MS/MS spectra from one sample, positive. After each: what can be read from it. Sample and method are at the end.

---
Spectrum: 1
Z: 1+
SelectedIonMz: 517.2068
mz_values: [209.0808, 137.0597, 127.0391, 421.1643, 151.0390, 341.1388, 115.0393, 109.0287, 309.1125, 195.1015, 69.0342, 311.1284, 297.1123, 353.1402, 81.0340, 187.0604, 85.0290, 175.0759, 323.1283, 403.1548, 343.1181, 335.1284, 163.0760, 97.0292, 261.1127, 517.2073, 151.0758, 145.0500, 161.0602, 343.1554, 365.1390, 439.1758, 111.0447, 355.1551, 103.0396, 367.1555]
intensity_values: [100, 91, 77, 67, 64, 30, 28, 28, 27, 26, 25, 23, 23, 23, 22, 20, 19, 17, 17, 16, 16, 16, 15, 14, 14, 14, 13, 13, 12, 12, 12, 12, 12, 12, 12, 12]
annotation: ["C11H13O4+", null, "C6H7O3+", "C25H25O6+", "C8H7O3+", "C20H21O5+", "C5H7O3+", "C6H5O2+", "C19H17O4+", "C11H15O3+", "C4H5O+", "C19H19O4+", "C18H17O4+", "C21H21O5+", "C5H5O+", "C8H11O5+", "C4H5O2+", "C11H11O2+", "C20H19O4+", "C25H23O5+", "C19H19O6+", "C21H19O4+", "C10H11O2+", "C5H5O2+", "C15H17O4+", "C27H33O10+ (precursor)", "C9H11O2+", "C6H9O4+", "C10H9O2+", "C20H23O5+", "C22H21O5+", "C25H27O7+", "C6H7O2+", "C21H23O5+", "C4H7O3+", "C22H23O5+"]
Composition C27H33O10+; not identified further. It comes off at 5.3 min.

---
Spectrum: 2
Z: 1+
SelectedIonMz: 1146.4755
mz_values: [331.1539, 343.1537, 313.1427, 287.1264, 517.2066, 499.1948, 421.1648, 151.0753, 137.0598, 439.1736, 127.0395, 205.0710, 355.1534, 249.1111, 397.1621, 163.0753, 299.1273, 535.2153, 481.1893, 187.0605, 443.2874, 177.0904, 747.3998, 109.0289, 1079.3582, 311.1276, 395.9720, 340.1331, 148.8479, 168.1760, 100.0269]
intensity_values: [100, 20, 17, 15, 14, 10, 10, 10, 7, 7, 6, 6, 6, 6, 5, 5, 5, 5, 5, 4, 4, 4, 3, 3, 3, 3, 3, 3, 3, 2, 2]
annotation: ["C19H23O5+", "C20H23O5+", "C19H21O4+", "C17H19O4+", "C27H33O10+", "C27H31O9+", "C25H25O6+", "C9H11O2+", null, "C25H27O7+", "C6H7O3+", "C8H13O6+", "C21H23O5+", "C14H17O4+", null, "C10H11O2+", "C18H19O4+", null, null, null, null, null, null, null, null, null, null, null, null, null, null]
Ion C56H76NO24+, likely [2M+NH4]+ of C28H36O12; structure open. This ion alone may not settle the call. It comes off at 5.3 min.

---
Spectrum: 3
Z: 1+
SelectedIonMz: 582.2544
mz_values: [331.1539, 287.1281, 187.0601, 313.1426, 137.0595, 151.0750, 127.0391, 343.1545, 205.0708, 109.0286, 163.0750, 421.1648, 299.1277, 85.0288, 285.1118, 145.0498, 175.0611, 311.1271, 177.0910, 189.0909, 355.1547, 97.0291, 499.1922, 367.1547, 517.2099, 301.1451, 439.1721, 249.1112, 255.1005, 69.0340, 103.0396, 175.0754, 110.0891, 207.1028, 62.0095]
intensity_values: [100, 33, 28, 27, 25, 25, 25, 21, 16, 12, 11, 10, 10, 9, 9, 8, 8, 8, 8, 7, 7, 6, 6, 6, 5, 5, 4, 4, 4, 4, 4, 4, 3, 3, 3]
annotation: ["C19H23O5+", "C17H19O4+", "C8H11O5+", "C19H21O4+", null, "C9H11O2+", "C6H7O3+", "C20H23O5+", "C8H13O6+", "C6H5O2+", "C10H11O2+", "C25H25O6+", "C18H19O4+", "C4H5O2+", "C17H17O4+", "C6H9O4+", "C7H11O5+", "C19H19O4+", "C11H13O2+", "C12H13O2+", "C21H23O5+", "C5H5O2+", null, null, "C27H33O10+", "C18H21O4+", null, "C14H17O4+", "C16H15O3+", "C4H5O+", null, null, null, null, null]
Ion C28H40NO12+, likely [M+NH4]+ of C28H36O12; structure open. Likely class: 2-arylbenzofuran flavonoids. It comes off at 5.3 min.
Chance of each structure for C28H36O12 [M+NH4]+: COc1cc(C2Oc3c(OC)cc(CCCO)cc3C2COC2OC(COC(C)=O)C(O)C(O)C2O)ccc1O (in silico): 0.15 | none of these: 0.85

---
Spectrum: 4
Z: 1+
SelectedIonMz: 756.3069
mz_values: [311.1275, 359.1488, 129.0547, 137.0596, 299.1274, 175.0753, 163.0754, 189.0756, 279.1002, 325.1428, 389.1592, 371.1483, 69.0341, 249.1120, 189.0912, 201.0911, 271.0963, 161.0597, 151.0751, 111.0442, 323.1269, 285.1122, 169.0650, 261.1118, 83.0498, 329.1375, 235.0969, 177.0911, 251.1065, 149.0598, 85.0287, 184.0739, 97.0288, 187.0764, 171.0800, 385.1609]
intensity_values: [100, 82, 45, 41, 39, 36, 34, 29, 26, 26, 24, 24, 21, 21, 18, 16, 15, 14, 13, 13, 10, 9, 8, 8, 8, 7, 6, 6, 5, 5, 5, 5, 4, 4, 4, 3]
annotation: ["C19H19O4+", "C20H23O6+", "C6H9O3+", null, "C18H19O4+", "C11H11O2+", "C10H11O2+", "C8H13O5+", "C18H15O3+", "C20H21O4+", "C21H25O7+", "C21H23O6+", "C4H5O+", "C14H17O4+", "C12H13O2+", "C13H13O2+", "C16H15O4+", "C10H9O2+", "C9H11O2+", "C6H7O2+", "C20H19O4+", "C17H17O4+", "C12H9O+", "C15H17O4+", "C5H7O+", "C19H21O5+", "C13H15O4+", "C11H13O2+", "C17H15O2+", "C9H9O2+", "C4H5O2+", null, "C5H5O2+", null, null, null]
Ion C35H50NO17+, likely [M+NH4]+ of C35H46O17; structure open. It comes off at 5.3 min.

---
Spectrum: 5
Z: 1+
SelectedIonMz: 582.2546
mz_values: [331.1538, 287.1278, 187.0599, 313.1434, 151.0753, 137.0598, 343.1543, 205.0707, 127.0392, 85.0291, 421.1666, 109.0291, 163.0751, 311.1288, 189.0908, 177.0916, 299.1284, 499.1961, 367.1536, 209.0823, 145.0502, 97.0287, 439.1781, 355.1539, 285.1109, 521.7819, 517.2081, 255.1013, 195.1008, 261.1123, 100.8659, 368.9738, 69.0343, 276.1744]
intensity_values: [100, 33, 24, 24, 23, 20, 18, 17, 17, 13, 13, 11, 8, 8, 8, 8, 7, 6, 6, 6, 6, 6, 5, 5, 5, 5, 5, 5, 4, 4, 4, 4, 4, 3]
annotation: ["C19H23O5+", "C17H19O4+", "C8H11O5+", "C19H21O4+", "C9H11O2+", null, "C20H23O5+", "C8H13O6+", "C6H7O3+", "C4H5O2+", "C25H25O6+", "C6H5O2+", "C10H11O2+", "C19H19O4+", "C12H13O2+", "C11H13O2+", "C18H19O4+", "C27H31O9+", null, "C11H13O4+", "C6H9O4+", "C5H5O2+", "C25H27O7+", "C21H23O5+", "C17H17O4+", null, "C27H33O10+", "C16H15O3+", "C11H15O3+", "C15H17O4+", null, null, null, null]
Ion C28H40NO12+, likely [M+NH4]+ of C28H36O12; structure open. Likely class: 2-arylbenzofuran flavonoids. It comes off at 5.3 min.
Chance of each structure for C28H36O12 [M+NH4]+: COc1cc(C2Oc3c(OC)cc(CCCO)cc3C2COC2OC(COC(C)=O)C(O)C(O)C2O)ccc1O (in silico): 0.15 | none of these: 0.85

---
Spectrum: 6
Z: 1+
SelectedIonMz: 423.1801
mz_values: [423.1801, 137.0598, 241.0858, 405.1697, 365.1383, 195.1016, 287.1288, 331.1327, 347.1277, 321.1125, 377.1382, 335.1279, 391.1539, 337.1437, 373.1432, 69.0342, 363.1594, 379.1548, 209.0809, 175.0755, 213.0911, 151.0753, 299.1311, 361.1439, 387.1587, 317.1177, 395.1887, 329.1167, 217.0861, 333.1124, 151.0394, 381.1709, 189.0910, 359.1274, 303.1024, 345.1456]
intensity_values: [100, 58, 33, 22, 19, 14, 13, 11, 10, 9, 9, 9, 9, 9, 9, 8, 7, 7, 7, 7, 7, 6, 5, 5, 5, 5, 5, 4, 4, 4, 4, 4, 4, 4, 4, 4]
annotation: ["C25H27O6+ (precursor)", null, "C15H13O3+", "C25H25O5+", "C22H21O5+", "C11H15O3+", "C17H19O4+", "C22H19O3+", "C22H19O4+", "C20H17O4+", "C23H21O5+", "C21H19O4+", "C24H23O5+", "C21H21O4+", "C24H21O4+", "C4H5O+", "C23H23O4+", "C23H23O5+", "C11H13O4+", "C11H11O2+", "C14H13O2+", "C9H11O2+", null, "C23H21O4+", "C25H23O4+", "C21H17O3+", null, "C22H17O3+", "C13H13O3+", "C21H17O4+", "C8H7O3+", "C23H25O5+", "C12H13O2+", "C23H19O4+", "C20H15O3+", null]
Composition C25H27O6+; not identified further. It comes off at 5.3 min.

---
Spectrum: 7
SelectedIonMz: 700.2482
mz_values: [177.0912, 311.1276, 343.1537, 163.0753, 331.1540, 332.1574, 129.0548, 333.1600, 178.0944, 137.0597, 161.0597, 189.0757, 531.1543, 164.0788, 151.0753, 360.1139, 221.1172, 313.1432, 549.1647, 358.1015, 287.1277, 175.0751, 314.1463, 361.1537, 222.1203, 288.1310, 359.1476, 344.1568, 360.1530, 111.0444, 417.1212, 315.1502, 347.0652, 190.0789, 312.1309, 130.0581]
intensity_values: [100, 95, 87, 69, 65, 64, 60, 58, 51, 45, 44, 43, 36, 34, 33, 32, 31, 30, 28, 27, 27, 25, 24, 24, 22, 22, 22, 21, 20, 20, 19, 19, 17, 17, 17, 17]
Unassigned. It comes off at 5.3 min.

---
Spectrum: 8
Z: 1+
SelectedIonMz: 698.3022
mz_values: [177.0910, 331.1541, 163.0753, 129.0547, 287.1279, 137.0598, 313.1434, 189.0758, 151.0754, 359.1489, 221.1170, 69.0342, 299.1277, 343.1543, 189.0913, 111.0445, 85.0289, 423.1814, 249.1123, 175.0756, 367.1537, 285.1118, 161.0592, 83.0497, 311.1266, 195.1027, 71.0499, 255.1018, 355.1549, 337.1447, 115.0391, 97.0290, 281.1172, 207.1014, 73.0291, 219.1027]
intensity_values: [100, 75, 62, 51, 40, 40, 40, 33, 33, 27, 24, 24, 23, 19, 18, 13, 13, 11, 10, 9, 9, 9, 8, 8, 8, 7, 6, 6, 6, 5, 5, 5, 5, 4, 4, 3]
annotation: ["C11H13O2+", "C19H23O5+", "C10H11O2+", "C6H9O3+", "C17H19O4+", null, "C19H21O4+", "C8H13O5+", "C9H11O2+", "C20H23O6+", "C13H17O3+", "C4H5O+", "C18H19O4+", "C20H23O5+", "C12H13O2+", "C6H7O2+", "C4H5O2+", null, "C14H17O4+", "C11H11O2+", "C22H23O5+", "C17H17O4+", "C10H9O2+", "C5H7O+", "C19H19O4+", "C11H15O3+", "C4H7O+", "C16H15O3+", "C21H23O5+", "C21H21O4+", "C5H7O3+", "C5H5O2+", "C18H17O3+", "C12H15O3+", null, null]
Ion C33H48NO15+, likely [M+NH4]+ of C33H44O15; structure open. It comes off at 5.3 min.

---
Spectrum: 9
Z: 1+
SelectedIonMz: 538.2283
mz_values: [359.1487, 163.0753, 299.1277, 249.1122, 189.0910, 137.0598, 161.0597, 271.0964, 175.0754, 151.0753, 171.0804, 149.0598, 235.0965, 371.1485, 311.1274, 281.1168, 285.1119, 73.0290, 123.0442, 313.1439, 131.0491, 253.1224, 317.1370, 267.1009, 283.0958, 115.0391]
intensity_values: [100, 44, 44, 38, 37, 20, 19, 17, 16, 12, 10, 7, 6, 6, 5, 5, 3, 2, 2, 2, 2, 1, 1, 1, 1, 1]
annotation: ["C20H23O6+", "C10H11O2+", "C18H19O4+", "C14H17O4+", "C12H13O2+", null, "C10H9O2+", "C16H15O4+", "C11H11O2+", "C9H11O2+", "C12H11O+", "C9H9O2+", "C13H15O4+", "C21H23O6+", "C19H19O4+", "C18H17O3+", null, null, null, null, null, null, null, null, null, null]
Ion C26H36NO11+, likely [M+NH4]+ of C26H32O11; structure open. Likely class: 2-arylbenzofuran flavonoids. It comes off at 5.3 min.

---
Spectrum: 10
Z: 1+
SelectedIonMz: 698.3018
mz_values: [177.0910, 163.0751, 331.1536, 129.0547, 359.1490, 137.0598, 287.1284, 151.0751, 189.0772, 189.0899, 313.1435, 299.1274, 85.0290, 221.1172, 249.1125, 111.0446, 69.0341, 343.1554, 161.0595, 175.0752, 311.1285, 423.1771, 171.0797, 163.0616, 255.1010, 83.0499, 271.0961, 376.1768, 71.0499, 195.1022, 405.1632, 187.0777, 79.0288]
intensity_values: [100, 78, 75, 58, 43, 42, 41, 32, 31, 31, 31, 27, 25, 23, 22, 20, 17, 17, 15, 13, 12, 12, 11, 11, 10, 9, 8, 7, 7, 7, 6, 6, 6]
annotation: ["C11H13O2+", "C10H11O2+", "C19H23O5+", "C6H9O3+", "C20H23O6+", null, "C17H19O4+", "C9H11O2+", null, null, "C19H21O4+", "C18H19O4+", "C4H5O2+", "C13H17O3+", "C14H17O4+", "C6H7O2+", "C4H5O+", "C20H23O5+", "C10H9O2+", "C11H11O2+", "C19H19O4+", null, "C12H11O+", null, "C16H15O3+", "C5H7O+", "C16H15O4+", "C20H26NO6+", "C4H7O+", "C11H15O3+", null, null, null]
Ion C33H48NO15+, likely [M+NH4]+ of C33H44O15; structure open. It comes off at 5.3 min.

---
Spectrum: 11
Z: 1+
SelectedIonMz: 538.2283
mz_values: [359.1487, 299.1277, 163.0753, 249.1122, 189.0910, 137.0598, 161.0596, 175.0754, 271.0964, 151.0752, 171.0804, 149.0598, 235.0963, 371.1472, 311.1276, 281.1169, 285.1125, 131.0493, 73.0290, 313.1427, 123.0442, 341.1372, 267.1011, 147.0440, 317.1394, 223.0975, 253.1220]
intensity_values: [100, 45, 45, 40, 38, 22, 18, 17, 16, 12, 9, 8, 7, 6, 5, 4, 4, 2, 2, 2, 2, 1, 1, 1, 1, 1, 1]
annotation: ["C20H23O6+", "C18H19O4+", "C10H11O2+", "C14H17O4+", "C12H13O2+", null, "C10H9O2+", "C11H11O2+", "C16H15O4+", "C9H11O2+", "C12H11O+", "C9H9O2+", "C13H15O4+", "C21H23O6+", "C19H19O4+", null, null, null, null, null, null, null, null, null, null, null, null]
Ion C26H36NO11+, likely [M+NH4]+ of C26H32O11; structure open. Likely class: 2-arylbenzofuran flavonoids. It comes off at 5.3 min.

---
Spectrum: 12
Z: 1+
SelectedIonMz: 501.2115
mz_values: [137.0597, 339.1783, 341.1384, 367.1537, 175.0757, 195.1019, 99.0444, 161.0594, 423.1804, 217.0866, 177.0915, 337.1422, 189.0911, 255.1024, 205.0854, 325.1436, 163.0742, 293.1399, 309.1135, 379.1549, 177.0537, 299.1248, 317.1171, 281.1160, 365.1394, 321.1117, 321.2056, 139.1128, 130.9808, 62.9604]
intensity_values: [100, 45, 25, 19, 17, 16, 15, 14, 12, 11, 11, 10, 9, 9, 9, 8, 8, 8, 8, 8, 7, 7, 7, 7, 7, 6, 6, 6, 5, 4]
annotation: [null, null, "C20H21O5+", "C22H23O5+", "C11H11O2+", "C11H15O3+", "C5H7O2+", "C10H9O2+", "C25H27O6+", "C13H13O3+", "C11H13O2+", "C21H21O4+", "C12H13O2+", "C16H15O3+", "C12H13O3+", "C20H21O4+", null, "C16H21O5+", "C19H17O4+", "C23H23O5+", null, null, null, "C18H17O3+", "C22H21O5+", "C20H17O4+", "C19H29O4+", "C9H15O+", null, null]
Composition C27H33O9+; not identified further. This ion alone may not settle the call. It comes off at 5.3 min.

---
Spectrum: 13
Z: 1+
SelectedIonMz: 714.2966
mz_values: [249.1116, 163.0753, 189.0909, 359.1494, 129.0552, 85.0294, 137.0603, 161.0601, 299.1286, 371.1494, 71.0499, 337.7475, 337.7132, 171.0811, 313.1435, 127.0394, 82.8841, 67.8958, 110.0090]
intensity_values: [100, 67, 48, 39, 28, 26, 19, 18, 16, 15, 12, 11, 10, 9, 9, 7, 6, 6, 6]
annotation: ["C14H17O4+", "C10H11O2+", "C12H13O2+", "C20H23O6+", "C6H9O3+", "C4H5O2+", null, "C10H9O2+", "C18H19O4+", "C21H23O6+", "C4H7O+", null, null, "C12H11O+", "C19H21O4+", "C6H7O3+", null, null, null]
Ion C33H48NO16+, likely [M+NH4]+ of C33H44O16; structure open. Likely class: 2-arylbenzofuran flavonoids. It comes off at 5.3 min.

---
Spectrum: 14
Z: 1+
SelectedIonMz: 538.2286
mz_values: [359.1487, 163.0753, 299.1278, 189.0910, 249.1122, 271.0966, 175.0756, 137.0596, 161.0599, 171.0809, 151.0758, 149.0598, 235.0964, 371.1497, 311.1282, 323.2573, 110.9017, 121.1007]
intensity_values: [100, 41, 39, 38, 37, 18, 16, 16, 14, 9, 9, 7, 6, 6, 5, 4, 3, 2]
annotation: ["C20H23O6+", "C10H11O2+", "C18H19O4+", "C12H13O2+", "C14H17O4+", "C16H15O4+", "C11H11O2+", null, "C10H9O2+", "C12H11O+", "C9H11O2+", "C9H9O2+", "C13H15O4+", "C21H23O6+", "C19H19O4+", null, null, null]
Ion C26H36NO11+, likely [M+NH4]+ of C26H32O11; structure open. Likely class: 2-arylbenzofuran flavonoids. It comes off at 5.3 min.

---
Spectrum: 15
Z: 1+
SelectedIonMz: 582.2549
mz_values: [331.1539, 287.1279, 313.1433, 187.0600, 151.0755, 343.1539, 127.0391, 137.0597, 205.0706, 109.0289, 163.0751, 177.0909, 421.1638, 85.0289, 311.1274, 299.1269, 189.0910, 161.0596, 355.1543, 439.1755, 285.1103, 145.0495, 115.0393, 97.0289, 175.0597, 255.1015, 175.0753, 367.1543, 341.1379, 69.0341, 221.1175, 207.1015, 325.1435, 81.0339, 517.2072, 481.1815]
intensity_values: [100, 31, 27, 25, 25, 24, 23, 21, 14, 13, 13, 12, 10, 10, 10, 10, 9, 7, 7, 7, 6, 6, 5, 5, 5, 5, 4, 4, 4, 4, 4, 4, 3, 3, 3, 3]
annotation: ["C19H23O5+", "C17H19O4+", "C19H21O4+", "C8H11O5+", "C9H11O2+", "C20H23O5+", "C6H7O3+", null, "C8H13O6+", "C6H5O2+", "C10H11O2+", "C11H13O2+", "C25H25O6+", "C4H5O2+", "C19H19O4+", "C18H19O4+", "C12H13O2+", "C10H9O2+", "C21H23O5+", "C25H27O7+", null, "C6H9O4+", "C5H7O3+", "C5H5O2+", "C7H11O5+", "C16H15O3+", "C11H11O2+", null, null, null, null, null, null, null, null, null]
Ion C28H40NO12+, likely [M+NH4]+ of C28H36O12; structure open. Likely class: 2-arylbenzofuran flavonoids. It comes off at 5.3 min.
Chance of each structure for C28H36O12 [M+NH4]+: COc1cc(C2Oc3c(OC)cc(CCCO)cc3C2COC2OC(COC(C)=O)C(O)C(O)C2O)ccc1O (in silico): 0.15 | none of these: 0.85

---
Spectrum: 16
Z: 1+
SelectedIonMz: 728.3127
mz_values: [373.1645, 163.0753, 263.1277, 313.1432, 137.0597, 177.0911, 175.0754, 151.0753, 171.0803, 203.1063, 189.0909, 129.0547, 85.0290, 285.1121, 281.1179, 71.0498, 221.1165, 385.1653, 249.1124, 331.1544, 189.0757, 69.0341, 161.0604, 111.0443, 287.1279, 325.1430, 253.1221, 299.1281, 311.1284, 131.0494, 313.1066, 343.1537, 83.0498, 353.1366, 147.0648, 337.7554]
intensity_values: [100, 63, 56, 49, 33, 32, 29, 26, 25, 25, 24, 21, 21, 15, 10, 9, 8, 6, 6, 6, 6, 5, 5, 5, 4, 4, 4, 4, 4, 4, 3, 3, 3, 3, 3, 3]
annotation: ["C21H25O6+", "C10H11O2+", "C15H19O4+", "C19H21O4+", null, "C11H13O2+", "C11H11O2+", "C9H11O2+", "C12H11O+", "C13H15O2+", "C12H13O2+", "C6H9O3+", "C4H5O2+", "C17H17O4+", "C18H17O3+", "C4H7O+", "C13H17O3+", "C22H25O6+", "C14H17O4+", "C19H23O5+", "C8H13O5+", "C4H5O+", "C10H9O2+", "C6H7O2+", "C17H19O4+", "C20H21O4+", "C17H17O2+", null, null, null, null, null, null, null, null, null]
Ion C34H50NO16+, likely [M+NH4]+ of C34H46O16; structure open. Likely class: 2-arylbenzofuran flavonoids. It comes off at 5.3 min.

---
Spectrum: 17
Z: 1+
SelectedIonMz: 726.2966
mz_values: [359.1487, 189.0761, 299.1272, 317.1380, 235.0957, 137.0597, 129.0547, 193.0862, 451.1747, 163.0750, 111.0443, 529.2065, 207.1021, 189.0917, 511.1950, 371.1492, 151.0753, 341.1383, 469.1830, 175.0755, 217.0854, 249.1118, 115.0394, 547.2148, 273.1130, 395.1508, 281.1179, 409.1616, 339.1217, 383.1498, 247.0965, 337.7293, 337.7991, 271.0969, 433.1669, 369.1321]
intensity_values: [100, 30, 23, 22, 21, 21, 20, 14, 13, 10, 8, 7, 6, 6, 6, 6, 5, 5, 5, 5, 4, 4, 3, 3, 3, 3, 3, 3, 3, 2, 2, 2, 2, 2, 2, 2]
annotation: ["C20H23O6+", "C8H13O5+", "C18H19O4+", "C18H21O5+", "C13H15O4+", null, "C6H9O3+", "C11H13O3+", null, "C10H11O2+", "C6H7O2+", "C28H33O10+", "C12H15O3+", "C12H13O2+", null, "C21H23O6+", "C9H11O2+", "C20H21O5+", null, "C11H11O2+", null, null, null, null, null, null, null, null, null, null, null, null, null, null, null, null]
Ion C34H48NO16+, likely [M+NH4]+ of C34H44O16; structure open. It comes off at 5.4 min.

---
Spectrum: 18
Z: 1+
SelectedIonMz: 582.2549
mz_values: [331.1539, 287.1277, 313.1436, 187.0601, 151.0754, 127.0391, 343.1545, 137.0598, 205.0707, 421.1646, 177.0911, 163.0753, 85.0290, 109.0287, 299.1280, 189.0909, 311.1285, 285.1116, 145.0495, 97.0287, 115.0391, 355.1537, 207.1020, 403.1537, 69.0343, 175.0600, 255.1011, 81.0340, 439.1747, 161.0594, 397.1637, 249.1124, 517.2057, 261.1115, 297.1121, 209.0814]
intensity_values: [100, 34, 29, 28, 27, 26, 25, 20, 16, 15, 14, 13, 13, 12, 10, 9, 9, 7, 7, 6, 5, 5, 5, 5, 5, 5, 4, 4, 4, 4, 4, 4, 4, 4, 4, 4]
annotation: ["C19H23O5+", "C17H19O4+", "C19H21O4+", "C8H11O5+", "C9H11O2+", "C6H7O3+", "C20H23O5+", null, "C8H13O6+", "C25H25O6+", "C11H13O2+", "C10H11O2+", "C4H5O2+", "C6H5O2+", "C18H19O4+", "C12H13O2+", "C19H19O4+", "C17H17O4+", "C6H9O4+", "C5H5O2+", "C5H7O3+", "C21H23O5+", "C12H15O3+", "C25H23O5+", "C4H5O+", "C7H11O5+", "C16H15O3+", "C5H5O+", "C25H27O7+", "C10H9O2+", null, "C14H17O4+", null, null, null, null]
Ion C28H40NO12+, likely [M+NH4]+ of C28H36O12; structure open. Likely class: 2-arylbenzofuran flavonoids. It comes off at 5.4 min.
Chance of each structure for C28H36O12 [M+NH4]+: COc1cc(C2Oc3c(OC)cc(CCCO)cc3C2COC2OC(COC(C)=O)C(O)C(O)C2O)ccc1O (in silico): 0.15 | none of these: 0.85

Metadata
Species: Illicium verum
Acquired on: Orbitrap Fusion
Run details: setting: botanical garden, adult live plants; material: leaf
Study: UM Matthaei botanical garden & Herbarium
